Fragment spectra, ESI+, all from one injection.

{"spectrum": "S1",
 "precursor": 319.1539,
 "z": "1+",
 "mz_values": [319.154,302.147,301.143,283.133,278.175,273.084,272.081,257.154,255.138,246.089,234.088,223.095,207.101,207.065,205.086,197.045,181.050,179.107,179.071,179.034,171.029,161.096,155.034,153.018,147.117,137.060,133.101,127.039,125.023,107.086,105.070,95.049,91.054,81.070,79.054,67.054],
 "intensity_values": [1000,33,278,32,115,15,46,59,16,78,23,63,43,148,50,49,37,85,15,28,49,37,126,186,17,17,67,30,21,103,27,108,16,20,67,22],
 "ion": ["C18H23O5+ precursor","","C18H21O4+ loss of H2O","C18H19O3+ loss of 2 H2O","","","","C17H21O2+ loss of CH2O3","C17H19O2+ loss of CH2O2 + H2O","C14H14O4+•","","","C12H15O3+ loss of C6H8O2","C11H11O4+ loss of C7H12O","C12H13O3+ loss of C6H10O2","C9H9O5+ loss of C9H14","C9H9O4+ loss of C9H14O","C11H15O2+ loss of C7H8O3","C10H11O3+ loss of C8H12O2","C9H7O4+ loss of C9H16O","C7H7O5+ loss of C11H16","C11H13O+ loss of C7H10O4","C7H7O4+ loss of C11H16O","C7H5O4+ loss of C11H18O","C11H15+ loss of C7H8O5","C8H9O2+ loss of C10H14O3","C10H13+ loss of C8H10O5","C6H7O3+ loss of C12H16O2","C6H5O3+ loss of C12H18O2","C8H11+","C8H9+","C6H7O+","C7H7+","C6H9+","C6H7+","C5H7+"]}
C18H23O5+; most likely C18H22O5 as [M+H]+. No structure assigned. Estimated probability 0.93. Elutes at 391 s.

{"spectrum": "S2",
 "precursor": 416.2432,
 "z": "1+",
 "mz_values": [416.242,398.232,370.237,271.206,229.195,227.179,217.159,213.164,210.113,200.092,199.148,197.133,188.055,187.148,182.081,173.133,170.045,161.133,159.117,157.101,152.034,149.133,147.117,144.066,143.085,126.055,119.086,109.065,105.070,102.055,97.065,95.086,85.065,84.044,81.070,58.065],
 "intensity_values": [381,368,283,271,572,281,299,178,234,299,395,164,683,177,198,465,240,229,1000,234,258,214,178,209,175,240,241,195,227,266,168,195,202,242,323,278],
 "ion": ["C24H34NO5+ precursor","C24H32NO4+ loss of H2O","C23H32NO3+ loss of CH2O2","C19H27O+ loss of C5H7NO4","C17H25+ loss of C7H9NO5","C17H23+ loss of C7H11NO5","C15H21O+ loss of C9H13NO4","C16H21+","C11H16NO3+","C9H14NO4+","C15H19+","C15H17+","C7H10NO5+","C14H19+","C9H12NO3+","C13H17+","C7H8NO4+","C12H17+","C12H15+","C12H13+","C7H6NO3+","C11H17+","C11H15+","C6H10NO3+","C11H11+","C6H8NO2+","C9H11+","C7H9O+","C8H9+","C4H8NO2+","C6H9O+","C7H11+","C5H9O+","C4H6NO+","C6H9+","C3H8N+"]}
C24H34NO5+; most likely C24H33NO5 as [M+H]+. No structure assigned. Estimated probability 0.95. Elutes at 398 s.

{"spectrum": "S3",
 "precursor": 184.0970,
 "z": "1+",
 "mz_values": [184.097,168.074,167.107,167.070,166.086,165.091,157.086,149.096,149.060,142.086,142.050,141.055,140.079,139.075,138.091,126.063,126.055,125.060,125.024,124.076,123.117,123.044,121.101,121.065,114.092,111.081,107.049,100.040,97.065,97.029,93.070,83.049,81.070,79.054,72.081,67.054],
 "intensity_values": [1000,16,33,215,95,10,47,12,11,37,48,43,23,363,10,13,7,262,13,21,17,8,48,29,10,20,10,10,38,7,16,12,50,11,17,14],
 "ion": ["C9H14NO3+ precursor","","","C9H11O3+ loss of NH3","C9H12NO2+ loss of H2O","","C8H13O3+ loss of HCN","","","C7H12NO2+ loss of C2H2O","C6H8NO3+ loss of C3H6","C7H9O3+ loss of C2H5N","","C8H11O2+ loss of CH3NO","","","","C7H9O2+ loss of C2H5NO","","C7H10NO+ loss of C2H4O2","","","","C8H9O+ loss of CH5NO2","","C7H11O+ loss of C2H3NO2","","","C6H9O+ loss of C3H5NO2","","C7H9+ loss of C2H5NO3","","C6H9+ loss of C3H5NO3","","C4H10N+ loss of C5H4O3",""]}
C9H14NO3+; most likely C9H13NO3 as [M+H]+. No structure assigned. Estimated probability 0.92. Elutes at 399 s.
Ranked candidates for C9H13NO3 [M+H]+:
  3-Aipta, CC(=O)C1=C(O)C(C(C)C)NC1=O (15%)
  something else (85%)

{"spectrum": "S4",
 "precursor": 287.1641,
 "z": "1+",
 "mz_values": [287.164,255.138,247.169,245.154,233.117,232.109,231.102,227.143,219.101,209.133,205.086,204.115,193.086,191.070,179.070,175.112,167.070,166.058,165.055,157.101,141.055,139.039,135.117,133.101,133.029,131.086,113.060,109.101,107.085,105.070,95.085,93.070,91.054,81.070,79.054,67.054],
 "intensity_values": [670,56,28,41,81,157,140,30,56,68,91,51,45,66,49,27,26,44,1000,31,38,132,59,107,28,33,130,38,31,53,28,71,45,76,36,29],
 "ion": ["C18H23O3+ precursor","C17H19O2+ loss of CH4O","","C16H21O2+ loss of C2H2O","C14H17O3+ loss of C4H6","C14H16O3+•","C14H15O3+ loss of C4H8","","C13H15O3+ loss of C5H8","C16H17+ loss of C2H6O3","C12H13O3+ loss of C6H10","","C11H13O3+ loss of C7H10","C11H11O3+ loss of C7H12","C10H11O3+ loss of C8H12","","","","C9H9O3+ loss of C9H14","","","C7H7O3+ loss of C11H16","C10H15+ loss of C8H8O3","C10H13+ loss of C8H10O3","","","C6H9O2+ loss of C12H14O","","","C8H9+ loss of C10H14O3","","C7H9+ loss of C11H14O3","C7H7+ loss of C11H16O3","C6H9+","",""]}
The ion is C18H23O3+. Estimated probability 0.99. Elutes at 390 s.

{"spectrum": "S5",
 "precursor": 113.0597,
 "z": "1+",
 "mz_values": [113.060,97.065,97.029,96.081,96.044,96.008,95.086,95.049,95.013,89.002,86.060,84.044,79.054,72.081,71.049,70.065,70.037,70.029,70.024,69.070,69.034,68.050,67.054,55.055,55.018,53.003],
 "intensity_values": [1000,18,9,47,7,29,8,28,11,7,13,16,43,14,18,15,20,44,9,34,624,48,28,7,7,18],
 "ion": ["C6H9O2+ precursor","","","","","","","C6H7O+ loss of H2O","","","","","","","","","","","","C5H9+ loss of CO2","C4H5O+ loss of C2H4O","","C5H7+ loss of CH2O2","","",""]}
The ion is C6H9O2+. May be an in-source fragment. Estimated probability 1.00. Elutes at 397 s.

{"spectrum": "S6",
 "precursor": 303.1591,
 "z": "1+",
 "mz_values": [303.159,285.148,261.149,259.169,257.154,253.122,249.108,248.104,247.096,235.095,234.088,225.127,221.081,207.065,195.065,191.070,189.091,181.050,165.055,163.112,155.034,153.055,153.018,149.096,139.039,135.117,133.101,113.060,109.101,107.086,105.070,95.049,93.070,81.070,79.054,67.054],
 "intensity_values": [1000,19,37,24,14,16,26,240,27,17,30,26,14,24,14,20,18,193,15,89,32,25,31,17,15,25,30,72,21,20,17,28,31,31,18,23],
 "ion": ["C18H23O4+ precursor","C18H21O3+ loss of H2O","C16H21O3+ loss of C2H2O","C17H23O2+ loss of CO2","C17H21O2+ loss of CH2O2","C17H17O2+ loss of CH6O2","","C14H16O4+•","C14H15O4+ loss of C4H8","","C13H14O4+•","C16H17O+ loss of C2H6O3","C12H13O4+ loss of C6H10","C11H11O4+ loss of C7H12","C10H11O4+ loss of C8H12","C11H11O3+ loss of C7H12O","C12H13O2+ loss of C6H10O2","C9H9O4+ loss of C9H14","C9H9O3+ loss of C9H14O","C11H15O+ loss of C7H8O3","C7H7O4+ loss of C11H16","C8H9O3+ loss of C10H14O","C7H5O4+ loss of C11H18","C10H13O+ loss of C8H10O3","C7H7O3+ loss of C11H16O","C10H15+ loss of C8H8O4","C10H13+ loss of C8H10O4","C6H9O2+ loss of C12H14O2","C8H13+ loss of C10H10O4","C8H11+ loss of C10H12O4","C8H9+ loss of C10H14O4","C6H7O+","C7H9+","C6H9+","C6H7+","C5H7+"]}
The ion is C18H23O4+. Estimated probability 0.98. Elutes at 389 s.

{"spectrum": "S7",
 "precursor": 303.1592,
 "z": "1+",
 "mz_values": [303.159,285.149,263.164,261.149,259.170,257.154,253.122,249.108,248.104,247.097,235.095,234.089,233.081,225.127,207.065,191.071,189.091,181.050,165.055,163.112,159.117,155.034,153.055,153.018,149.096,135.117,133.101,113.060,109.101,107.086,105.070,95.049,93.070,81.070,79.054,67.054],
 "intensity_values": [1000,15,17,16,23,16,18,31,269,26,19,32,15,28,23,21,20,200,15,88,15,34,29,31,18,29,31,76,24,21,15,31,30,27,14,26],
 "ion": ["C18H23O4+ precursor","C18H21O3+ loss of H2O","","C16H21O3+ loss of C2H2O","C17H23O2+ loss of CO2","C17H21O2+ loss of CH2O2","C17H17O2+ loss of CH6O2","","C14H16O4+•","C14H15O4+ loss of C4H8","","C13H14O4+•","C13H13O4+ loss of C5H10","C16H17O+ loss of C2H6O3","C11H11O4+ loss of C7H12","C11H11O3+ loss of C7H12O","C12H13O2+ loss of C6H10O2","C9H9O4+ loss of C9H14","C9H9O3+ loss of C9H14O","C11H15O+ loss of C7H8O3","C12H15+ loss of C6H8O4","C7H7O4+ loss of C11H16","C8H9O3+ loss of C10H14O","C7H5O4+ loss of C11H18","C10H13O+ loss of C8H10O3","C10H15+ loss of C8H8O4","C10H13+ loss of C8H10O4","C6H9O2+ loss of C12H14O2","C8H13+ loss of C10H10O4","C8H11+ loss of C10H12O4","C8H9+ loss of C10H14O4","C6H7O+","C7H9+","C6H9+","C6H7+","C5H7+"]}
The ion is C18H23O4+. Estimated probability 0.98. Elutes at 400 s.

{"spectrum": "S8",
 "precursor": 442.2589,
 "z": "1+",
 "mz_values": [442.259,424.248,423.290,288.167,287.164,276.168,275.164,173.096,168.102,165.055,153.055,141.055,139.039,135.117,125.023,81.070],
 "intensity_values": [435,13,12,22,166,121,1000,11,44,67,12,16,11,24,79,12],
 "ion": ["C26H36NO5+ precursor","","","","C18H23O3+ loss of C8H13NO2","","C17H23O3+ loss of C9H13NO2","","C9H14NO2+","C9H9O3+","","","","","C6H5O3+",""]}
Tentative composition C26H36NO5+. Estimated probability 0.84. Elutes at 402 s.

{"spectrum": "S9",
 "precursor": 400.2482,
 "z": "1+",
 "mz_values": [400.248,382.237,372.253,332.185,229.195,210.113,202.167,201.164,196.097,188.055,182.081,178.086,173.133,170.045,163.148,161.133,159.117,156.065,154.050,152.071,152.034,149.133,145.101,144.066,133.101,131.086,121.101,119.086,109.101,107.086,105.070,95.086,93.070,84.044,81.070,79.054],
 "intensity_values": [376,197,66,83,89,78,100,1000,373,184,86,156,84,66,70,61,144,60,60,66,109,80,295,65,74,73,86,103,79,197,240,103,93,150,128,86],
 "ion": ["C24H34NO4+ precursor","C24H32NO3+ loss of H2O","","C19H26NO4+ loss of C5H8","","","","C15H21+ loss of C9H13NO4","C10H14NO3+","","C9H12NO3+","C10H12NO2+","C13H17+","C7H8NO4+","C12H19+","C12H17+","C12H15+","C7H10NO3+","","C8H10NO2+","C7H6NO3+","","C11H13+","","C10H13+","C10H11+","C9H13+","C9H11+","C8H13+","C8H11+","C8H9+","C7H11+","C7H9+","C4H6NO+","C6H9+","C6H7+"]}
C24H33NO4, [M+H]+: Altersetin or an isomer (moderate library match). CC(O)C1N=C(O)C(=C(O)C2(C)C(C=CC=CC)C=CC3CC(C)CCC32)C1=O Could also be CC=CC=CC1C=CC2CC(C)CCC2C1(C)C(=O)c1c(O)[nH]c(C(C)O)c1O. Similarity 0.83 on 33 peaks. Elutes at 395 s.

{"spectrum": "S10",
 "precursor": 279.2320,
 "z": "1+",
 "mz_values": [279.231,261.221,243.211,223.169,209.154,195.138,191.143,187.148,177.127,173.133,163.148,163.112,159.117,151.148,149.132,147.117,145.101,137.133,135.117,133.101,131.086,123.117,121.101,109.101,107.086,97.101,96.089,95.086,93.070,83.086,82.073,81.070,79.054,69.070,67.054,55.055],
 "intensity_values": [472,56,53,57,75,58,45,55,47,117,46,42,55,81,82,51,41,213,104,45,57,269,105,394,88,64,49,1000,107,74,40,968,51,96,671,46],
 "ion": ["C18H31O2+ precursor","C18H29O+ loss of H2O","C18H27+ loss of 2 H2O","C14H23O2+ loss of C4H8","C13H21O2+ loss of C5H10","C12H19O2+ loss of C6H12","C13H19O+ loss of C5H12O","","C12H17O+ loss of C6H14O","","C12H19+ loss of C6H12O2","C11H15O+ loss of C7H16O","","C11H19+ loss of C7H12O2","C11H17+ loss of C7H14O2","C11H15+ loss of C7H16O2","C11H13+ loss of C7H18O2","C10H17+ loss of C8H14O2","C10H15+ loss of C8H16O2","C10H13+ loss of C8H18O2","C10H11+ loss of C8H20O2","C9H15+ loss of C9H16O2","C9H13+ loss of C9H18O2","C8H13+ loss of C10H18O2","C8H11+ loss of C10H20O2","C7H13+ loss of C11H18O2","","C7H11+ loss of C11H20O2","C7H9+ loss of C11H22O2","C6H11+ loss of C12H20O2","","C6H9+ loss of C12H22O2","C6H7+","C5H9+","C5H7+","C4H7+"]}
The ion is C18H31O2+. Estimated probability 1.00. Elutes at 399 s.

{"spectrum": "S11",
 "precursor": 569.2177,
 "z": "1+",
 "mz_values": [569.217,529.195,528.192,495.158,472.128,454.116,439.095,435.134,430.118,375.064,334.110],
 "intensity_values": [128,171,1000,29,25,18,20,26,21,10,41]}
No annotation. Elutes at 395 s.

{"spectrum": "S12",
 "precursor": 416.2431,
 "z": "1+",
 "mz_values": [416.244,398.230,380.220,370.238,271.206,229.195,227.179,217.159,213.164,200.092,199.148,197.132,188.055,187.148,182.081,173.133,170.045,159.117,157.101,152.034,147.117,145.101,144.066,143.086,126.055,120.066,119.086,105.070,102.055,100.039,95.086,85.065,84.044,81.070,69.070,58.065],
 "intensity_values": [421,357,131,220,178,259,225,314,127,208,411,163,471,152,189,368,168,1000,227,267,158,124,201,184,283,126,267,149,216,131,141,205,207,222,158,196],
 "ion": ["C24H34NO5+ precursor","","","C23H32NO3+ loss of CH2O2","C19H27O+ loss of C5H7NO4","C17H25+ loss of C7H9NO5","C17H23+ loss of C7H11NO5","C15H21O+ loss of C9H13NO4","C16H21+","C9H14NO4+","C15H19+","C15H17+","C7H10NO5+","C14H19+","C9H12NO3+","C13H17+","C7H8NO4+","C12H15+","C12H13+","C7H6NO3+","C11H15+","C11H13+","C6H10NO3+","C11H11+","C6H8NO2+","C4H10NO3+","C9H11+","C8H9+","C4H8NO2+","C4H6NO2+","C7H11+","C5H9O+","C4H6NO+","C6H9+","C5H9+","C3H8N+"]}
C24H34NO5+; most likely C24H33NO5 as [M+H]+. No structure assigned. Estimated probability 0.96. Elutes at 387 s.

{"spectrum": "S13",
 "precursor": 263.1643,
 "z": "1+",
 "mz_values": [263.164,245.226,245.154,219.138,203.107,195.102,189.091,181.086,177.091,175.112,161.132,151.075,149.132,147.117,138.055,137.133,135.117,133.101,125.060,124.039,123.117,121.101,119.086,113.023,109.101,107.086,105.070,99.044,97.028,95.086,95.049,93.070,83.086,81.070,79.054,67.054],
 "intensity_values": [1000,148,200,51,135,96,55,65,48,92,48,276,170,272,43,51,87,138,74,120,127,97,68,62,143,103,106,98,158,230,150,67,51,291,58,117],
 "ion": ["C16H23O3+ precursor","","C16H21O2+ loss of H2O","C14H19O2+ loss of C2H4O","C13H15O2+ loss of C3H8O","C11H15O3+ loss of C5H8","C12H13O2+ loss of C4H10O","C10H13O3+ loss of C6H10","C11H13O2+ loss of C5H10O","C12H15O+ loss of C4H8O2","C12H17+ loss of C4H6O3","C9H11O2+ loss of C7H12O","C11H17+ loss of C5H6O3","C11H15+ loss of C5H8O3","","C10H17+ loss of C6H6O3","C10H15+ loss of C6H8O3","C10H13+ loss of C6H10O3","C7H9O2+ loss of C9H14O","","C9H15+ loss of C7H8O3","C9H13+ loss of C7H10O3","C9H11+ loss of C7H12O3","C5H5O3+ loss of C11H18","C8H13+ loss of C8H10O3","C8H11+ loss of C8H12O3","C8H9+ loss of C8H14O3","C5H7O2+ loss of C11H16O","C5H5O2+ loss of C11H18O","C7H11+ loss of C9H12O3","C6H7O+ loss of C10H16O2","C7H9+ loss of C9H14O3","C6H11+ loss of C10H12O3","C6H9+ loss of C10H14O3","C6H7+ loss of C10H16O3","C5H7+ loss of C11H16O3"]}
The ion is C16H23O3+. Estimated probability 1.00. Elutes at 398 s.
Ranked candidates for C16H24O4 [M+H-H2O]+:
  CC1CCCC=CC2CC(O)CC2C(O)C=CC(=O)O1 (28%)
  something else (72%)

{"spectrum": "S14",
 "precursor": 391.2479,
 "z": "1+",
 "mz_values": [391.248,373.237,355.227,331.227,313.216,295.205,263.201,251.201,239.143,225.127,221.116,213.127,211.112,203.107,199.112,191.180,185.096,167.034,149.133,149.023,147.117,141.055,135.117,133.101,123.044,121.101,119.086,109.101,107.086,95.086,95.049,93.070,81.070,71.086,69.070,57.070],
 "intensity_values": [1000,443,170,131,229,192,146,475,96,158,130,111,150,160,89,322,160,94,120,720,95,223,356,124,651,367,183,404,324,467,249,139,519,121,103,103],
 "ion": ["C23H35O5+ precursor","C23H33O4+ loss of H2O","C23H31O3+ loss of 2 H2O","C21H31O3+ loss of C2H4O2","C21H29O2+ loss of C2H6O3","C21H27O+ loss of C2H8O4","C17H27O2+ loss of C6H8O3","C16H27O2+ loss of C7H8O3","","","C13H17O3+ loss of C10H18O2","C15H17O+ loss of C8H18O4","C15H15O+ loss of C8H20O4","C13H15O2+ loss of C10H20O3","C14H15O+ loss of C9H20O4","C14H23+","C13H13O+","C8H7O4+","C11H17+","C8H5O3+","C11H15+","C7H9O3+","C10H15+","C10H13+","C7H7O2+","C9H13+","C9H11+","C8H13+","C8H11+","C7H11+","C6H7O+","C7H9+","C6H9+","C5H11+","C5H9+","C4H9+"]}
The ion is C23H35O5+. Estimated probability 1.00. Elutes at 393 s.

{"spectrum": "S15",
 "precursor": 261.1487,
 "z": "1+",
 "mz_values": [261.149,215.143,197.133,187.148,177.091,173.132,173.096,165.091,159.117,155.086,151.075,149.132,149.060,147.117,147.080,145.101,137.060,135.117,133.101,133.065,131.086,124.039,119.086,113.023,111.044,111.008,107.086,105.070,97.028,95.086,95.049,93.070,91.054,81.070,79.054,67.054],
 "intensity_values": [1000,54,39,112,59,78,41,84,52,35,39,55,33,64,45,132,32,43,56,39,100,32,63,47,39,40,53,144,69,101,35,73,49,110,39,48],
 "ion": ["C16H21O3+ precursor","C15H19O+ loss of CH2O2","C15H17+ loss of CH2O2 + H2O","C14H19+ loss of C2H2O3","C11H13O2+ loss of C5H8O","C13H17+ loss of C3H4O3","C12H13O+ loss of C4H8O2","C10H13O2+ loss of C6H8O","C12H15+ loss of C4H6O3","C12H11+ loss of C4H10O3","C9H11O2+ loss of C7H10O","C11H17+ loss of C5H4O3","C9H9O2+ loss of C7H12O","C11H15+ loss of C5H6O3","C10H11O+ loss of C6H10O2","C11H13+ loss of C5H8O3","C8H9O2+ loss of C8H12O","C10H15+ loss of C6H6O3","C10H13+ loss of C6H8O3","C9H9O+ loss of C7H12O2","C10H11+ loss of C6H10O3","","C9H11+ loss of C7H10O3","C5H5O3+ loss of C11H16","C6H7O2+ loss of C10H14O","C5H3O3+ loss of C11H18","C8H11+ loss of C8H10O3","C8H9+ loss of C8H12O3","C5H5O2+ loss of C11H16O","C7H11+ loss of C9H10O3","C6H7O+ loss of C10H14O2","C7H9+ loss of C9H12O3","C7H7+ loss of C9H14O3","C6H9+ loss of C10H12O3","C6H7+ loss of C10H14O3","C5H7+ loss of C11H14O3"]}
The ion is C16H21O3+. Estimated probability 1.00. Elutes at 387 s.

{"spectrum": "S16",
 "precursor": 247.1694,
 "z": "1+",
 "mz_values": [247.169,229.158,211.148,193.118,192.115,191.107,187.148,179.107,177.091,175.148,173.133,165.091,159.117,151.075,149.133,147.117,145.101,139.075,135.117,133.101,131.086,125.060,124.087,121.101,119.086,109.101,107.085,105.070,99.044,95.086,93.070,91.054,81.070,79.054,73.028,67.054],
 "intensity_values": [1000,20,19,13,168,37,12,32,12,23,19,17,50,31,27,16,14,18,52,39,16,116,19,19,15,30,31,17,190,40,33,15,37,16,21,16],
 "ion": ["C16H23O2+ precursor","C16H21O+ loss of H2O","C16H19+ loss of 2 H2O","","C12H16O2+•","C12H15O2+ loss of C4H8","C14H19+ loss of C2H4O2","C11H15O2+ loss of C5H8","C11H13O2+ loss of C5H10","C13H19+ loss of C3H4O2","C13H17+ loss of C3H6O2","C10H13O2+ loss of C6H10","C12H15+ loss of C4H8O2","C9H11O2+ loss of C7H12","C11H17+ loss of C5H6O2","C11H15+ loss of C5H8O2","C11H13+ loss of C5H10O2","C8H11O2+ loss of C8H12","C10H15+ loss of C6H8O2","C10H13+ loss of C6H10O2","C10H11+ loss of C6H12O2","C7H9O2+ loss of C9H14","","C9H13+ loss of C7H10O2","C9H11+ loss of C7H12O2","C8H13+ loss of C8H10O2","C8H11+ loss of C8H12O2","C8H9+ loss of C8H14O2","C5H7O2+ loss of C11H16","C7H11+ loss of C9H12O2","C7H9+ loss of C9H14O2","C7H7+ loss of C9H16O2","C6H9+ loss of C10H14O2","C6H7+ loss of C10H16O2","C3H5O2+ loss of C13H18","C5H7+ loss of C11H16O2"]}
The ion is C16H23O2+. Estimated probability 0.99. Elutes at 392 s.

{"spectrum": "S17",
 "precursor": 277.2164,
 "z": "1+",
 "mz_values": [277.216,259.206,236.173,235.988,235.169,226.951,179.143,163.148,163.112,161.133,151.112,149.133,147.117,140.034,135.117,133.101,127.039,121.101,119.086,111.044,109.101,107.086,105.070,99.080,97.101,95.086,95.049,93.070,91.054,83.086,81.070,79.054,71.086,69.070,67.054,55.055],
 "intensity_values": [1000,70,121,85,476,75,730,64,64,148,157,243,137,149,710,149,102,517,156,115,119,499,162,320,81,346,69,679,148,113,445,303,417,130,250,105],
 "ion": ["C18H29O2+ precursor","C18H27O+ loss of H2O","","","C15H23O2+ loss of C3H6","","C12H19O+ loss of C6H10O","C12H19+ loss of C6H10O2","C11H15O+ loss of C7H14O","C12H17+ loss of C6H12O2","C10H15O+ loss of C8H14O","C11H17+ loss of C7H12O2","C11H15+ loss of C7H14O2","","C10H15+ loss of C8H14O2","C10H13+ loss of C8H16O2","","C9H13+ loss of C9H16O2","C9H11+ loss of C9H18O2","C6H7O2+ loss of C12H22","C8H13+ loss of C10H16O2","C8H11+ loss of C10H18O2","C8H9+ loss of C10H20O2","C6H11O+ loss of C12H18O","C7H13+ loss of C11H16O2","C7H11+ loss of C11H18O2","C6H7O+ loss of C12H22O","C7H9+ loss of C11H20O2","C7H7+ loss of C11H22O2","C6H11+ loss of C12H18O2","C6H9+ loss of C12H20O2","C6H7+ loss of C12H22O2","C5H11+","C5H9+","C5H7+","C4H7+"]}
The ion is C18H29O2+. Estimated probability 1.00. Elutes at 400 s.

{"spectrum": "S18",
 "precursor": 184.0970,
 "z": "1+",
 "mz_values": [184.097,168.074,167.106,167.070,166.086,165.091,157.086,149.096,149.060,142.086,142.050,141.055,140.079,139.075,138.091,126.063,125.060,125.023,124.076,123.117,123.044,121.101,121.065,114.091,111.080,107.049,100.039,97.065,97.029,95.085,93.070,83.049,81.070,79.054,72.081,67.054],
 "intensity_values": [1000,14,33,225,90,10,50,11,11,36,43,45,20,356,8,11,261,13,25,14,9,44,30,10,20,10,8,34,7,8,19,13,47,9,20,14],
 "ion": ["C9H14NO3+ precursor","","","C9H11O3+ loss of NH3","C9H12NO2+ loss of H2O","","C8H13O3+ loss of HCN","","","C7H12NO2+ loss of C2H2O","C6H8NO3+ loss of C3H6","C7H9O3+ loss of C2H5N","","C8H11O2+ loss of CH3NO","","","C7H9O2+ loss of C2H5NO","","C7H10NO+ loss of C2H4O2","","","","C8H9O+ loss of CH5NO2","","C7H11O+ loss of C2H3NO2","","","C6H9O+ loss of C3H5NO2","","","C7H9+ loss of C2H5NO3","","C6H9+ loss of C3H5NO3","","C4H10N+ loss of C5H4O3",""]}
The ion is C9H14NO3+. Estimated probability 1.00. Elutes at 389 s.

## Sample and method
Sample origin: Alternaria
MS platform: Q Exactive
Method: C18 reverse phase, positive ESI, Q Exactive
Material: fungal culture extract
Extract: ethyl acetate
Time: 3 weeks
Dataset: Chemical and Genetic Fungal Diversity
Keywords: LCMS, ALTERNARIA
Repository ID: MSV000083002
